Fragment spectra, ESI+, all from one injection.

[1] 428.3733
* 55.055 [24] C4H7+
* 57.071 [15] C4H9+
* 58.066 [87] C3H8N+
* 67.055 [6] C5H7+
* 69.007 [12]
* 69.071 [30] C5H9+
* 71.086 [10] C5H11+
* 81.071 [9] C6H9+
* 83.086 [25] C6H11+
* 85.102 [5] C6H13+
* 95.086 [9] C7H11+
* 97.102 [22] C7H13+
* 111.117 [9] C8H15+
* 116.071 [19] C5H10NO2+
* 118.087 [100] C5H12NO2+
* 121.102 [6] C9H13+
* 293.284 [9] C20H37O+
* 410.363 [15] C25H48NO3+ (H2O lost)
-> Ion formula C25H50NO4+; adduct and structure open. CE 27.5.

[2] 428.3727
* 55.055 [22] C4H7+
* 57.071 [17] C4H9+
* 67.055 [7] C5H7+
* 69.071 [37] C5H9+
* 71.086 [11] C5H11+
* 81.070 [17] C6H9+
* 83.086 [24] C6H11+
* 85.102 [8] C6H13+
* 93.070 [6] C7H9+
* 95.086 [18] C7H11+
* 97.102 [20] C7H13+
* 102.055 [15] C4H8NO2+
* 104.071 [100] C4H10NO2+
* 107.086 [7] C8H11+
* 109.101 [7] C8H13+
* 111.117 [10] C8H15+
* 165.091 [7] C10H13O2+
* 410.363 [12] C25H48NO3+ (H2O lost)
-> Ion formula C25H50NO4+; adduct and structure open. CE 27.5.

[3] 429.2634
* 69.071 [12] C5H9+
* 81.071 [15] C6H9+
* 91.055 [7] C7H7+
* 93.071 [10] C7H9+
* 95.086 [18] C7H11+
* 105.070 [13] C8H9+
* 107.086 [13] C8H11+
* 109.102 [10] C8H13+
* 119.086 [10] C9H11+
* 121.102 [13] C9H13+
* 133.102 [10] C10H13+
* 135.080 [7] C9H11O+
* 162.068 [9]
* 163.075 [11] C10H11O2+
* 177.091 [19] C11H13O2+
* 201.164 [8] C15H21+
* 205.086 [77] C12H13O3+
* 223.097 [100] C12H15O4+
-> Ion formula C26H37O5+; adduct and structure open. CE 27.5.

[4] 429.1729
* 73.047 [10]
* 91.058 [17]
* 167.056 [9] C5H11O6+
* 191.105 [6] C10H16NaO2+
* 203.052 [46] C6H12NaO6+
* 249.110 [16] C12H18NaO4+
* 249.146 [9] C13H22NaO3+
* 267.120 [19] C12H20NaO5+
* 359.029 [14]
* 371.166 [20]
* 411.162 [100] C18H28NaO9+ (H2O lost)
* 412.163 [10]
-> Likely formula C18H30O10 ([M+Na]+, ion C18H30NaO10+). CE 27.5.

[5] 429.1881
* 189.052 [13] C9H10NaO3+
* 217.083 [3] C11H14NaO3+
* 219.063 [2] C10H12NaO4+
* 234.086 [22] C11H15NaO4+•
* 235.094 [6] C11H16NaO4+
* 399.177 [1] C21H28NaO6+ (CH2O lost)
* 429.188 [100] C22H30NaO7+ precursor
-> Likely formula C22H30O7 ([M+Na]+, ion C22H30NaO7+). CE 27.5.
Candidates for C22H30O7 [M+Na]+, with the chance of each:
- CCCc1cc(OC)c(OC(CO)Cc2cc(OC)c(O)c(OC)c2)c(OC)c1: 0.12
- COc1cc(CC(C)Oc2c(OC)cc(CCCO)cc2OC)cc(OC)c1O (in silico): 0.08
- COc1ccc(C(O)C(C)Oc2c(OC)cc(CCCO)cc2OC)cc1OC (in silico): 0.04
- COc1cc(CC(C)Oc2c(OC)cc(CC(C)O)cc2OC)cc(OC)c1O (in silico): 0.04
- none of these: 0.72

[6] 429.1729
* 73.047 [10]
* 91.058 [17]
* 167.056 [9] C5H11O6+
* 191.105 [6] C10H16NaO2+
* 203.052 [46] C6H12NaO6+
* 249.110 [16] C12H18NaO4+
* 249.146 [9] C13H22NaO3+
* 267.120 [19] C12H20NaO5+
* 359.029 [14]
* 371.166 [20]
* 411.162 [100] C18H28NaO9+ (H2O lost)
* 412.163 [10]
-> Likely formula C18H30O10 ([M+Na]+, ion C18H30NaO10+). CE 27.5.

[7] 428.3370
* 55.055 [14] C4H7+
* 67.055 [20] C5H7+
* 69.071 [13] C5H9+
* 81.071 [42] C6H9+
* 83.086 [21] C6H11+
* 93.070 [16] C7H9+
* 95.086 [32] C7H11+
* 97.102 [12] C7H13+
* 104.071 [100] C4H10NO2+
* 107.086 [9] C8H11+
* 109.101 [21] C8H13+
* 121.102 [10] C9H13+
* 123.117 [14] C9H15+
* 135.117 [12] C10H15+
* 261.258 [16] C19H33+
* 307.263 [14] C20H35O2+
* 315.122 [11]
* 410.326 [24] C24H44NO4+ (H2O lost)
-> Likely formula C24H45NO5 ([M+H]+, ion C24H46NO5+). CE 27.5.

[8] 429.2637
* 81.071 [29] C6H9+
* 91.058 [22]
* 93.070 [31] C7H9+
* 95.086 [30] C7H11+
* 105.070 [34] C8H9+
* 107.086 [22] C8H11+
* 119.086 [25] C9H11+
* 121.101 [22] C9H13+
* 131.086 [29] C10H11+
* 145.101 [31] C11H13+
* 147.116 [19] C11H15+
* 159.117 [28] C12H15+
* 165.091 [33] C10H13O2+
* 193.086 [55] C11H13O3+
* 201.164 [44] C15H21+
* 211.096 [100] C11H15O4+
* 223.096 [18] C12H15O4+
* 359.028 [21]
-> Ion formula C26H37O5+; adduct and structure open. CE 27.5.

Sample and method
Organism listed for the study: Callistemon rigidus
Instrument: Q Exactive
Title: Reference metabolome of Callistemon rigidus, several tissues, redundant spectra removed
